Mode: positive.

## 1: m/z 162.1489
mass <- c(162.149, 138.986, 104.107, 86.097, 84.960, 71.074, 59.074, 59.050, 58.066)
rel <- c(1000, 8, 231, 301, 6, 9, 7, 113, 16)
annotation <- c("C8H20NO2+ (precursor)", NA, "C5H14NO+", "C5H12N+", NA, NA, NA, "C3H7O+", "C3H8N+")
The ion is C8H20NO2+. Observed at 36 s.
Possible structures for C8H20NO2 [M]+ (probability): bis(2-hydroxypropyl)-dimethylazanium, CC(O)C[N+](C)(C)CC(C)O: 0.18; not listed: 0.82

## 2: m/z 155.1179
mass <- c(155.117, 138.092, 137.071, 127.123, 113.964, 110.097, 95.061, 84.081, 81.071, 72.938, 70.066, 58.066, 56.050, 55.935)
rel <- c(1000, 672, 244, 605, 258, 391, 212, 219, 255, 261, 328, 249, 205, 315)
annotation <- c("C8H15N2O+ (precursor)", "C8H12NO+", NA, "C7H15N2+", NA, "C7H12N+", "C5H7N2+", "C5H10N+", "C6H9+", NA, "C4H8N+", "C3H8N+", "C3H6N+", NA)
The ion is C8H15N2O+. Observed at 37 s.

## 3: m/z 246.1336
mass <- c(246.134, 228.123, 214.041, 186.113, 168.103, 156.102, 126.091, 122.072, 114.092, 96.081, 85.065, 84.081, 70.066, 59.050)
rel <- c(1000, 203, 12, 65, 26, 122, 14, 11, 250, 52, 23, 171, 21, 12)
annotation <- c("C11H20NO5+ (precursor)", "C11H18NO4+", NA, "C9H16NO3+", "C9H14NO2+", "C8H14NO2+", "C7H12NO+", NA, "C6H12NO+", "C6H10N+", "C5H9O+", "C5H10N+", "C4H8N+", NA)
The ion is C11H20NO5+. Observed at 37 s.

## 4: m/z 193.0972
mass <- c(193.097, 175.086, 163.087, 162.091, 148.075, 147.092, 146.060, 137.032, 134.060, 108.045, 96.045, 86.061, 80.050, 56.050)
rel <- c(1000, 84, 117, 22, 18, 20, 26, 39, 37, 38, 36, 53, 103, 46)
annotation <- c("C10H13N2O2+ (precursor)", "C10H11N2O+", "C9H11N2O+", NA, "C9H10NO+", "C9H11N2+", "C9H8NO+", NA, "C8H8NO+", "C6H6NO+", "C5H6NO+", "C4H8NO+", "C5H6N+", "C3H6N+")
Ion C10H13N2O2+, likely [M+H]+ of C10H12N2O2; structure open. Observed at 38 s.
Possible structures for C10H12N2O2 [M+H]+ (probability): 3-Hydroxycotinine, CN1C(=O)C(O)CC1c1cccnc1: 0.25; not listed: 0.75

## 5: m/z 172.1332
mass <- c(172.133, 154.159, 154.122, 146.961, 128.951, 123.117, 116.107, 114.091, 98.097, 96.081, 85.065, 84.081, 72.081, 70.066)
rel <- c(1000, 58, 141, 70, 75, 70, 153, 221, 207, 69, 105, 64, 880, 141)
annotation <- c("C9H18NO2+ (precursor)", NA, "C9H16NO+", NA, NA, NA, "C6H14NO+", "C6H12NO+", "C6H12N+", "C6H10N+", "C5H9O+", "C5H10N+", "C4H10N+", "C4H8N+")
The ion is C9H18NO2+. Observed at 39 s.

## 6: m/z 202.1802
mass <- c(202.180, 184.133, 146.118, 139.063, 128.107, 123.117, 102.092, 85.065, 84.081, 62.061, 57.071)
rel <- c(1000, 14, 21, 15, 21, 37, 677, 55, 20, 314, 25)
annotation <- c("C11H24NO2+ (precursor)", NA, "C7H16NO2+", NA, "C7H14NO+", "C9H15+", "C5H12NO+", "C5H9O+", "C5H10N+ tetrahydropyridinium (piperidine type)", "C2H8NO+", NA)
[M+H]+ of 4-Hydroxy-1-(2-hydroxyethyl)-2,2,6,6-tetramethylpiperidine (C11H23NO2); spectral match. C(CO)N1C(C)(C)CC(O)CC1(C)C Stereochemistry is not determined. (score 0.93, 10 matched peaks). Observed at 39 s.

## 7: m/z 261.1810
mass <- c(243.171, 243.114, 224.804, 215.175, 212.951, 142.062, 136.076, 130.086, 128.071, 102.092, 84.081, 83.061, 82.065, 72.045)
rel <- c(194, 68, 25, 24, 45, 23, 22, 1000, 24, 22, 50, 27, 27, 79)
annotation <- c("C12H23N2O3+", NA, NA, NA, NA, NA, NA, "C6H12NO2+", NA, NA, "C5H10N+", NA, NA, "C3H6NO+")
Ion C12H25N2O4+, likely [M+H]+ of C12H24N2O4; structure open. Class: Carboxylic acids and derivatives. Observed at 39 s.
Possible structures for C12H24N2O4 [M+H]+ (probability): CC(C)CC(NCCCCC(N)C(=O)O)C(=O)O: 0.22; CC(C)CC(NC(CCCCN)C(=O)O)C(=O)O: 0.04; not listed: 0.74

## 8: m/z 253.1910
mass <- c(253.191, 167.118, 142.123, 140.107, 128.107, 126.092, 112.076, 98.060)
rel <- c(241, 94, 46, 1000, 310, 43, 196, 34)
annotation <- c("C14H25N2O2+ (precursor)", "C9H15N2O+", "C8H16NO+", "C8H14NO+", "C7H14NO+", "C7H12NO+", "C6H10NO+", NA)
The ion is C14H25N2O2+. Observed at 40 s.

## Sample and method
Source given for the study: environmental samples
Instrument: Q Exactive HF
Preparation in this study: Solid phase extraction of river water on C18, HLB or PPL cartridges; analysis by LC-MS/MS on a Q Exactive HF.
Run details: extract: C18 solid phase extraction; material: river water dissolved organic matter
Dataset: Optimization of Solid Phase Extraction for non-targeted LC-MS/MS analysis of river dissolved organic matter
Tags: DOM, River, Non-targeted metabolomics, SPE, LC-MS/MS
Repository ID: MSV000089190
